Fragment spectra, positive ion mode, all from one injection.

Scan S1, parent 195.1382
{picco 81.0702: 10000 = C6H9+ (loss of C6H10O2) / picco 93.0701: 6592 = C7H9+ (loss of C5H10O2) / picco 195.1382: 6245 = C12H19O2+ precursor / picco 159.1171: 6221 = C12H15+ (loss of 2 H2O) / picco 135.1169: 6196 = C10H15+ (loss of C2H4O2) / picco 107.0856: 4993 = C8H11+ (loss of C4H8O2) / picco 101.0599: 4590 = C5H9O2+ (loss of C7H10) / picco 85.0650: 4541 = C5H9O+ (loss of C7H10O) / picco 149.1328: 3672 = C11H17+ (loss of CH2O2) / picco 121.1013: 3564 = C9H13+ (loss of C3H6O2) / picco 177.1276: 3416 = C12H17O+ (loss of H2O) / picco 95.0857: 3096 = C7H11+ (loss of C5H8O2) / picco 79.0546: 2830 = C6H7+ (loss of C6H12O2) / picco 151.1121: 2644 = C10H15O+ (loss of C2H4O) / picco 133.1013: 2390 = C10H13+ (loss of C2H6O2) / picco 83.0493: 2319 = C5H7O+ (loss of C7H12O) / picco 131.0857: 2178 = C10H11+ (loss of C2H8O2) / picco 105.0700: 1832 = C8H9+ (loss of C4H10O2) / picco 119.0857: 1820 = C9H11+ (loss of C3H8O2) / picco 95.0492: 1663 = C6H7O+ (loss of C6H12O) / picco 97.0651: 1625 = C6H9O+ (loss of C6H10O) / picco 117.0700: 1411 = C9H9+ (loss of C3H10O2)}
-> The ion is C12H19O2+. RT 5.3 min.

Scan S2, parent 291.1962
{picco 291.1956: 10000 = C18H27O3+ precursor / picco 273.1855: 4556 = C18H25O2+ (loss of H2O) / picco 187.1119: 3406 = C13H15O+ (loss of C5H12O2) / picco 85.0650: 3013 = C5H9O+ / picco 245.1904: 2788 = C17H25O+ (loss of CH2O2) / picco 151.1116: 2771 = C10H15O+ (loss of C8H12O2) / picco 109.1014: 2737 = C8H13+ (loss of C10H14O3) / picco 81.0701: 2605 = C6H9+ / picco 137.0961: 2583 = C9H13O+ (loss of C9H14O2) / picco 163.1122: 2571 = C11H15O+ (loss of C7H12O2) / picco 127.1120: 2537 = C8H15O+ (loss of C10H12O2) / picco 93.0701: 2499 = C7H9+ (loss of C11H18O3) / picco 95.0494: 2476 = C6H7O+ (loss of C12H20O2) / picco 95.0855: 2455 = C7H11+ (loss of C11H16O3) / picco 99.0806: 2314 = C6H11O+ (loss of C12H16O2) / picco 145.1013: 2271 = C11H13+ (loss of C7H14O3) / picco 193.1225: 2229 = C12H17O2+ (loss of C6H10O) / picco 119.0858: 2151 = C9H11+ (loss of C9H16O3) / picco 109.0646: 2137 = C7H9O+ (loss of C11H18O2) / picco 107.0855: 2112 = C8H11+ (loss of C10H16O3) / picco 123.0803: 2090 = C8H11O+ (loss of C10H16O2) / picco 135.0805: 1959 = C9H11O+ (loss of C9H16O2)}
-> The ion is C18H27O3+. RT 5.4 min.

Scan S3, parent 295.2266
{picco 277.2164: 10000 = C18H29O2+ (loss of H2O) / picco 295.2269: 9263 = C18H31O3+ precursor / picco 81.0701: 7065 = C6H9+ / picco 93.0700: 6206 = C7H9+ / picco 95.0856: 5269 = C7H11+ / picco 107.0857: 4138 = C8H11+ (loss of C10H20O3) / picco 121.1012: 4016 = C9H13+ (loss of C9H18O3) / picco 109.1012: 3542 = C8H13+ (loss of C10H18O3) / picco 119.0857: 3083 = C9H11+ (loss of C9H20O3) / picco 79.0545: 3076 = C6H7+ / picco 151.1117: 2764 = C10H15O+ (loss of C8H16O2) / picco 133.1015: 2729 = C10H13+ (loss of C8H18O3) / picco 105.0700: 2487 = C8H9+ (loss of C10H22O3) / picco 139.1116: 2438 = C9H15O+ (loss of C9H16O2) / picco 147.1170: 2368 = C11H15+ (loss of C7H16O3) / picco 125.0960: 2355 = C8H13O+ (loss of C10H18O2) / picco 95.0493: 2284 = C6H7O+ / picco 91.0543: 2264 = C7H7+ / picco 123.0804: 2170 = C8H11O+ (loss of C10H20O2) / picco 83.0857: 1992 = C6H11+ / picco 135.1173: 1964 = C10H15+ (loss of C8H16O3) / picco 83.0492: 1869 = C5H7O+}
-> The ion is C18H31O3+. RT 5.4 min.

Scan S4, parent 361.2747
{picco 107.0856: 10000 = C8H11+ / picco 121.1013: 9043 = C9H13+ / picco 95.0856: 8442 = C7H11+ / picco 93.0700: 7119 = C7H9+ / picco 109.1013: 6084 = C8H13+ / picco 149.1326: 5996 = C11H17+ / picco 147.1169: 5308 = C11H15+ / picco 133.1015: 4307 = C10H13+ / picco 123.0806: 4080 = C8H11O+ / picco 125.0963: 3901 = C8H13O+ / picco 81.0701: 3840 = C6H9+ / picco 135.1171: 3835 = C10H15+ / picco 189.1276: 3730 = C13H17O+ (loss of C10H20O2) / picco 99.0440: 3552 = C5H7O2+ / picco 119.0857: 3384 = C9H11+ / picco 105.0699: 3362 = C8H9+ / picco 85.0649: 3340 = C5H9O+ / picco 145.1015: 3020 = C11H13+ / picco 111.1170: 2898 = C8H15+ / picco 111.0803: 2781 = C7H11O+ / picco 149.0965: 2759 = C10H13O+ / picco 139.1120: 2671 = C9H15O+}
-> The ion is C23H37O3+. RT 5.4 min.

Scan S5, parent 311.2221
{picco 293.2114: 10000 = C18H29O3+ (loss of H2O) / picco 109.1013: 3792 = C8H13+ / picco 95.0857: 3174 = C7H11+ / picco 81.0701: 2881 = C6H9+ / picco 125.0962: 2455 = C8H13O+ (loss of C10H18O3) / picco 141.0912: 2264 = C8H13O2+ (loss of C10H18O2) / picco 93.0699: 2234 = C7H9+ / picco 107.0856: 2192 = C8H11+ / picco 137.0963: 2129 = C9H13O+ (loss of C9H18O3) / picco 99.0803: 1945 = C6H11O+ / picco 119.0858: 1929 = C9H11+ (loss of C9H20O4) / picco 275.2004: 1893 = C18H27O2+ (loss of 2 H2O) / picco 97.1014: 1788 = C7H13+ / picco 79.0544: 1750 = C6H7+ / picco 121.1013: 1704 = C9H13+ (loss of C9H18O4) / picco 133.1012: 1682 = C10H13+ (loss of C8H18O4) / picco 95.0492: 1644 = C6H7O+ / picco 151.1115: 1591 = C10H15O+ (loss of C8H16O3) / picco 123.0803: 1371 = C8H11O+ (loss of C10H20O3) / picco 83.0857: 1302 = C6H11+ / picco 81.0337: 1279 = C5H5O+ / picco 195.1385: 1244 = C12H19O2+ (loss of C6H12O2)}
-> The ion is C18H31O4+. RT 5.5 min.

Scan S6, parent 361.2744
{picco 121.1013: 10000 = C9H13+ / picco 107.0856: 9282 = C8H11+ / picco 95.0856: 8672 = C7H11+ / picco 125.0963: 6743 = C8H13O+ / picco 149.1326: 6533 = C11H17+ / picco 93.0699: 6499 = C7H9+ / picco 109.1013: 4951 = C8H13+ / picco 123.0806: 4312 = C8H11O+ / picco 81.0702: 4248 = C6H9+ / picco 85.0650: 3892 = C5H9O+ / picco 147.1170: 3889 = C11H15+ / picco 189.1279: 3579 = C13H17O+ (loss of C10H20O2) / picco 135.1168: 3386 = C10H15+ / picco 105.0699: 3350 = C8H9+ / picco 119.0855: 3269 = C9H11+ / picco 149.0959: 3259 = C10H13O+ / picco 133.1012: 3140 = C10H13+ / picco 111.1170: 2827 = C8H15+ / picco 139.1123: 2229 = C9H15O+ / picco 145.1013: 2184 = C11H13+ / picco 106.0498: 2177 / picco 203.1795: 1984 = C15H23+ (loss of C8H14O3)}
-> The ion is C23H37O3+. RT 5.5 min.

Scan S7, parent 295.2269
{picco 295.2267: 10000 = C18H31O3+ precursor / picco 277.2165: 8691 = C18H29O2+ (loss of H2O) / picco 95.0855: 4189 = C7H11+ / picco 151.1119: 4062 = C10H15O+ (loss of C8H16O2) / picco 93.0700: 4031 = C7H9+ / picco 81.0701: 3733 = C6H9+ / picco 107.0856: 2754 = C8H11+ (loss of C10H20O3) / picco 121.1012: 2556 = C9H13+ (loss of C9H18O3) / picco 109.1014: 2517 = C8H13+ (loss of C10H18O3) / picco 95.0493: 2235 = C6H7O+ / picco 79.0546: 2189 = C6H7+ / picco 137.0960: 2004 = C9H13O+ (loss of C9H18O2) / picco 99.0806: 1978 = C6H11O+ (loss of C12H20O2) / picco 119.0855: 1593 = C9H11+ (loss of C9H20O3) / picco 135.1169: 1566 = C10H15+ (loss of C8H16O3) / picco 83.0859: 1512 = C6H11+ / picco 109.0650: 1482 = C7H9O+ (loss of C11H22O2) / picco 125.0962: 1372 = C8H13O+ (loss of C10H18O2) / picco 91.0546: 1334 = C7H7+ / picco 133.1013: 1261 = C10H13+ (loss of C8H18O3) / picco 123.0803: 1216 = C8H11O+ (loss of C10H20O2) / picco 105.0697: 1183 = C8H9+ (loss of C10H22O3)}
-> Likely formula C18H30O3 ([M+H]+, ion C18H31O3+). RT 5.6 min.

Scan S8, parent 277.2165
{picco 93.0700: 10000 = C7H9+ (loss of C11H20O2) / picco 277.2164: 9141 = C18H29O2+ precursor / picco 135.1168: 8462 = C10H15+ (loss of C8H14O2) / picco 121.1013: 5879 = C9H13+ (loss of C9H16O2) / picco 107.0856: 5864 = C8H11+ (loss of C10H18O2) / picco 79.0545: 5195 = C6H7+ (loss of C12H22O2) / picco 81.0701: 3928 = C6H9+ (loss of C12H20O2) / picco 149.1326: 2893 = C11H17+ (loss of C7H12O2) / picco 95.0856: 2686 = C7H11+ (loss of C11H18O2) / picco 133.1012: 2290 = C10H13+ (loss of C8H16O2) / picco 91.0543: 1857 = C7H7+ (loss of C11H22O2) / picco 119.0857: 1851 = C9H11+ (loss of C9H18O2) / picco 147.1169: 1715 = C11H15+ (loss of C7H14O2) / picco 109.1013: 1578 = C8H13+ (loss of C10H16O2) / picco 105.0701: 1312 = C8H9+ (loss of C10H20O2) / picco 259.2072: 1053 / picco 163.1483: 920 = C12H19+ (loss of C6H10O2) / picco 161.1327: 868 = C12H17+ (loss of C6H12O2) / picco 83.0855: 842 = C6H11+ (loss of C12H18O2) / picco 165.0548: 789 / picco 95.0491: 778 = C6H7O+ (loss of C12H22O) / picco 131.0856: 776 = C10H11+ (loss of C8H18O2)}
-> The ion is C18H29O2+. RT 5.6 min.

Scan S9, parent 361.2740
{picco 121.1013: 10000 = C9H13+ / picco 107.0856: 9346 = C8H11+ / picco 95.0856: 9214 = C7H11+ / picco 149.1325: 6738 = C11H17+ / picco 93.0700: 6489 = C7H9+ / picco 109.1012: 6167 = C8H13+ / picco 125.0962: 4722 = C8H13O+ / picco 147.1171: 4648 = C11H15+ / picco 81.0701: 4268 = C6H9+ / picco 123.0806: 4172 = C8H11O+ / picco 189.1275: 4141 = C13H17O+ (loss of C10H20O2) / picco 135.1169: 4053 = C10H15+ / picco 133.1013: 3799 = C10H13+ / picco 85.0650: 3530 = C5H9O+ / picco 119.0858: 3508 = C9H11+ / picco 139.1117: 3372 = C9H15O+ / picco 105.0700: 3352 = C8H9+ / picco 159.1170: 3140 = C12H15+ / picco 145.1010: 2903 = C11H13+ / picco 99.0441: 2629 = C5H7O2+ / picco 243.2104: 2549 = C18H27+ (loss of C5H10O3) / picco 131.0859: 2537 = C10H11+}
-> The ion is C23H37O3+. RT 5.6 min.

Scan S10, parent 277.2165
{picco 93.0700: 10000 = C7H9+ (loss of C11H20O2) / picco 277.2163: 9868 = C18H29O2+ precursor / picco 107.0856: 7246 = C8H11+ (loss of C10H18O2) / picco 135.1168: 6514 = C10H15+ (loss of C8H14O2) / picco 121.1012: 6084 = C9H13+ (loss of C9H16O2) / picco 79.0544: 5273 = C6H7+ (loss of C12H22O2) / picco 149.1326: 3923 = C11H17+ (loss of C7H12O2) / picco 81.0701: 3828 = C6H9+ (loss of C12H20O2) / picco 95.0856: 3035 = C7H11+ (loss of C11H18O2) / picco 133.1011: 2629 = C10H13+ (loss of C8H16O2) / picco 119.0857: 2292 = C9H11+ (loss of C9H18O2) / picco 109.1012: 2180 = C8H13+ (loss of C10H16O2) / picco 91.0545: 1898 = C7H7+ (loss of C11H22O2) / picco 105.0699: 1798 = C8H9+ (loss of C10H20O2) / picco 147.1170: 1345 = C11H15+ (loss of C7H14O2) / picco 131.0858: 1078 = C10H11+ (loss of C8H18O2) / picco 163.1483: 1064 = C12H19+ (loss of C6H10O2) / picco 259.2066: 1060 = C18H27O+ (loss of H2O) / picco 161.1328: 1047 = C12H17+ (loss of C6H12O2) / picco 83.0859: 992 = C6H11+ (loss of C12H18O2) / picco 95.0492: 850 = C6H7O+ (loss of C12H22O) / picco 123.0805: 836 = C8H11O+ (loss of C10H18O)}
-> The ion is C18H29O2+. RT 5.6 min.

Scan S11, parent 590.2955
{picco 149.0234: 10000 = C8H5O3+ / picco 321.1695: 4446 = C18H25O5+ / picco 235.0967: 3979 = C13H15O4+ / picco 125.0963: 591 = C8H13O+ / picco 227.1272: 488 = C12H19O4+ / picco 189.1123: 435 = C9H17O4+}
-> Likely formula C31H40O10 ([M+NH4]+, ion C31H44NO10+). RT 5.6 min.
Structure candidates for C31H40O10 [M+NH4]+, most likely first: CC(C)(CO)COC(=O)c1ccc(C(=O)OCC(C)(C)COC(=O)c2ccc(C(=O)OCC(C)(C)CO)cc2)cc1 (in silico): 13% | other: 87%

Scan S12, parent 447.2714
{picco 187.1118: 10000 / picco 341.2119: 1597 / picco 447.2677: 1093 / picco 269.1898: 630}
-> Unassigned. RT 5.6 min.

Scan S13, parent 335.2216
{picco 123.0805: 10000 = C8H11O+ / picco 165.0911: 9697 = C10H13O2+ (loss of C10H18O2) / picco 335.2209: 7803 = C20H31O4+ precursor / picco 151.0753: 6899 = C9H11O2+ (loss of C11H20O2) / picco 289.1807: 5327 = C18H25O3+ (loss of C2H6O) / picco 105.0701: 4609 = C8H9+ / picco 95.0858: 2734 = C7H11+ / picco 107.0856: 2310 = C8H11+ / picco 81.0701: 2152 = C6H9+ / picco 109.1012: 1930 = C8H13+ / picco 93.0700: 1710 = C7H9+ / picco 147.1164: 1327 = C11H15+ (loss of C9H16O4) / picco 317.2120: 1242 = C20H29O3+ (loss of H2O) / picco 151.1111: 1218 = C10H15O+ (loss of C10H16O3) / picco 79.0545: 1211 = C6H7+ / picco 119.0851: 1167 = C9H11+ / picco 135.0805: 1157 = C9H11O+ / picco 109.0650: 1131 = C7H9O+ / picco 133.1012: 1053 = C10H13+ / picco 91.0547: 1020 = C7H7+ / picco 317.2469: 933 / picco 121.1014: 914 = C9H13+}
-> The ion is C20H31O4+. RT 5.7 min.

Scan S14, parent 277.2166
{picco 277.2166: 10000 = C18H29O2+ precursor / picco 93.0699: 5068 = C7H9+ (loss of C11H20O2) / picco 81.0701: 4160 = C6H9+ (loss of C12H20O2) / picco 107.0857: 3491 = C8H11+ (loss of C10H18O2) / picco 95.0855: 3418 = C7H11+ (loss of C11H18O2) / picco 133.1013: 2905 = C10H13+ (loss of C8H16O2) / picco 121.1011: 2808 = C9H13+ (loss of C9H16O2) / picco 79.0544: 2296 = C6H7+ (loss of C12H22O2) / picco 119.0856: 2255 = C9H11+ (loss of C9H18O2) / picco 105.0701: 2122 = C8H9+ (loss of C10H20O2) / picco 109.1013: 2103 = C8H13+ (loss of C10H16O2) / picco 149.1325: 2018 = C11H17+ (loss of C7H12O2) / picco 147.1172: 1951 = C11H15+ (loss of C7H14O2) / picco 135.1169: 1914 = C10H15+ (loss of C8H14O2) / picco 259.2061: 1714 = C18H27O+ (loss of H2O) / picco 95.0492: 1694 = C6H7O+ (loss of C12H22O) / picco 125.0963: 1528 = C8H13O+ (loss of C10H16O) / picco 151.1119: 1488 = C10H15O+ (loss of C8H14O) / picco 145.1013: 1449 = C11H13+ (loss of C7H16O2) / picco 123.1169: 1190 = C9H15+ (loss of C9H14O2) / picco 91.0543: 1178 = C7H7+ (loss of C11H22O2) / picco 161.1327: 1170 = C12H17+ (loss of C6H12O2)}
-> The ion is C18H29O2+. RT 5.7 min.

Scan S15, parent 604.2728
{picco 149.0235: 10000 = C8H5O3+ / picco 335.1495: 8267 = C18H23O6+ / picco 249.0764: 3577 = C13H13O5+ / picco 217.0865: 2124 = C13H13O3+ / picco 227.1281: 1648 = C12H19O4+ / picco 125.0962: 1595 = C8H13O+ / picco 189.1118: 1367 = C9H17O4+ / picco 107.0856: 1256 = C8H11+ / picco 235.0966: 1255 = C13H15O4+ / picco 267.0865: 1194 = C13H15O6+ / picco 569.2352: 922 / picco 97.1012: 898 = C7H13+ / picco 163.0751: 888 = C10H11O2+ / picco 81.0699: 714 = C6H9+ / picco 83.0492: 708 = C5H7O+ / picco 95.0853: 704 = C7H11+ / picco 153.0914: 649 = C9H13O2+ / picco 135.0802: 598 = C9H11O+ / picco 427.2722: 596 / picco 161.1700: 538 / picco 245.1382: 527 = C12H21O5+ / picco 357.7966: 512}
-> Likely formula C31H38O11 ([M+NH4]+, ion C31H42NO11+). RT 5.7 min.

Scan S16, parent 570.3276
{picco 235.0969: 10000 = C13H15O4+ / picco 449.2173: 9414 / picco 321.1699: 7764 = C18H25O5+ / picco 535.2900: 6318 = C29H43O9+ (loss of H2O + NH3) / picco 149.0235: 5352 = C8H5O3+ / picco 167.0341: 4016 = C8H7O4+ / picco 253.1073: 3574 = C13H17O5+ / picco 111.0442: 3376 = C6H7O2+ / picco 129.0546: 2900 = C6H9O3+ / picco 215.1281: 2390 = C11H19O4+ / picco 101.0597: 2261 = C5H9O2+ / picco 217.0862: 1797 = C13H13O3+ / picco 147.0649: 1238 = C6H11O4+ / picco 301.2006: 952 = C16H29O5+ / picco 179.1066: 819 = C11H15O2+ / picco 83.0495: 800 = C5H7O+ / picco 303.1607: 783 / picco 197.1175: 615 = C11H17O3+}
-> The ion is C29H48NO10+. This ion alone may not settle the call. RT 5.7 min.

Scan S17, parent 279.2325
{picco 95.0856: 10000 = C7H11+ (loss of C11H20O2) / picco 81.0702: 9102 = C6H9+ (loss of C12H22O2) / picco 109.1014: 3950 = C8H13+ (loss of C10H18O2) / picco 279.2321: 3696 = C18H31O2+ precursor / picco 93.0701: 3127 = C7H9+ (loss of C11H22O2) / picco 109.0651: 3005 = C7H9O+ (loss of C11H22O) / picco 121.1013: 2500 = C9H13+ (loss of C9H18O2) / picco 107.0857: 2445 = C8H11+ (loss of C10H20O2) / picco 135.1169: 2086 = C10H15+ (loss of C8H16O2) / picco 123.1171: 2054 = C9H15+ (loss of C9H16O2) / picco 119.0861: 1794 = C9H11+ (loss of C9H20O2) / picco 131.0856: 1713 = C10H11+ (loss of C8H20O2) / picco 133.1012: 1642 = C10H13+ (loss of C8H18O2) / picco 173.1330: 1600 / picco 127.1119: 1484 = C8H15O+ (loss of C10H16O) / picco 79.0545: 1476 = C6H7+ / picco 105.0702: 1460 = C8H9+ (loss of C10H22O2) / picco 151.1119: 1398 = C10H15O+ (loss of C8H16O) / picco 145.1013: 1310 = C11H13+ (loss of C7H18O2) / picco 159.1172: 1236 / picco 137.1327: 1230 = C10H17+ (loss of C8H14O2) / picco 91.0544: 1154 = C7H7+ (loss of C11H24O2)}
-> The ion is C18H31O2+. Class: Fatty Acyls. RT 5.8 min.

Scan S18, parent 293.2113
{picco 293.2117: 10000 = C18H29O3+ precursor / picco 275.2011: 7490 = C18H27O2+ (loss of H2O) / picco 149.0964: 7041 = C10H13O+ (loss of C8H16O2) / picco 107.0857: 4866 = C8H11+ (loss of C10H18O3) / picco 125.0963: 4651 = C8H13O+ (loss of C10H16O2) / picco 151.1121: 3987 = C10H15O+ (loss of C8H14O2) / picco 79.0545: 3416 = C6H7+ / picco 81.0701: 3274 = C6H9+ / picco 109.1013: 3108 = C8H13+ (loss of C10H16O3) / picco 93.0701: 3076 = C7H9+ / picco 95.0492: 2959 = C6H7O+ (loss of C12H22O2) / picco 97.1012: 2786 = C7H13+ (loss of C11H16O3) / picco 119.0859: 2754 = C9H11+ (loss of C9H18O3) / picco 133.1011: 2678 = C10H13+ (loss of C8H16O3) / picco 121.1016: 2571 = C9H13+ (loss of C9H16O3) / picco 95.0858: 2489 = C7H11+ (loss of C11H18O3) / picco 135.0805: 2107 = C9H11O+ (loss of C9H18O2) / picco 105.0699: 1952 = C8H9+ (loss of C10H20O3) / picco 257.1904: 1942 = C18H25O+ (loss of 2 H2O) / picco 163.1119: 1924 = C11H15O+ (loss of C7H14O2) / picco 107.0493: 1815 = C7H7O+ (loss of C11H22O2) / picco 159.1172: 1792 = C12H15+ (loss of C6H14O3)}
-> The ion is C18H29O3+. RT 5.8 min.

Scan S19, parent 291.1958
{picco 165.0912: 10000 = C10H13O2+ (loss of C8H14O) / picco 291.1955: 3057 = C18H27O3+ precursor / picco 245.1902: 2120 = C17H25O+ (loss of CH2O2) / picco 107.0856: 1703 = C8H11+ (loss of C10H16O3) / picco 79.0545: 1222 = C6H7+ / picco 93.0700: 1179 = C7H9+ (loss of C11H18O3) / picco 151.1118: 1110 = C10H15O+ (loss of C8H12O2) / picco 109.1014: 1021 = C8H13+ (loss of C10H14O3) / picco 193.1225: 905 = C12H17O2+ (loss of C6H10O) / picco 135.0807: 862 = C9H11O+ (loss of C9H16O2) / picco 125.0963: 820 = C8H13O+ (loss of C10H14O2) / picco 171.1016: 735 = C9H15O3+ (loss of C9H12) / picco 81.0702: 707 = C6H9+ / picco 273.1853: 599 = C18H25O2+ (loss of H2O) / picco 177.1274: 581 = C12H17O+ (loss of C6H10O2) / picco 263.2009: 552 = C17H27O2+ (loss of CO) / picco 99.0807: 529 = C6H11O+ (loss of C12H16O2) / picco 95.0857: 404 = C7H11+ (loss of C11H16O3)}
-> The ion is C18H27O3+. RT 5.8 min.

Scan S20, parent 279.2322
{picco 81.0701: 10000 = C6H9+ (loss of C12H22O2) / picco 95.0856: 9487 = C7H11+ (loss of C11H20O2) / picco 109.1013: 3511 = C8H13+ (loss of C10H18O2) / picco 279.2321: 1887 = C18H31O2+ precursor / picco 123.1169: 1776 = C9H15+ (loss of C9H16O2) / picco 93.0700: 1256 = C7H9+ (loss of C11H22O2) / picco 107.0856: 1244 = C8H11+ (loss of C10H20O2) / picco 137.1326: 1180 = C10H17+ (loss of C8H14O2) / picco 121.1013: 1091 = C9H13+ (loss of C9H18O2) / picco 173.1326: 1013 / picco 135.1169: 981 = C10H15+ (loss of C8H16O2) / picco 79.0545: 873 = C6H7+ / picco 131.0857: 796 = C10H11+ (loss of C8H20O2) / picco 149.1326: 775 = C11H17+ (loss of C7H14O2) / picco 159.1170: 619 / picco 133.1013: 531 = C10H13+ (loss of C8H18O2) / picco 83.0857: 511 = C6H11+ (loss of C12H20O2) / picco 147.1169: 461 = C11H15+ (loss of C7H16O2) / picco 145.1013: 449 = C11H13+ (loss of C7H18O2) / picco 119.0856: 445 = C9H11+ (loss of C9H20O2) / picco 151.1482: 423 = C11H19+ (loss of C7H12O2)}
-> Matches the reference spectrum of FA 18:3: C18H30O2, ion [M+H]+. Double-bond position and branching are not determined. RT 5.9 min.

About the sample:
Species named by the depositors: Homo sapiens
Acquired on: Q Exactive
Preparation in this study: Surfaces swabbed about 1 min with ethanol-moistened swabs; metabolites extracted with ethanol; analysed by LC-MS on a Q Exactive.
Setting: house
Extract: ethanol
Material: surface swab
Data set: Homechem LCMS data
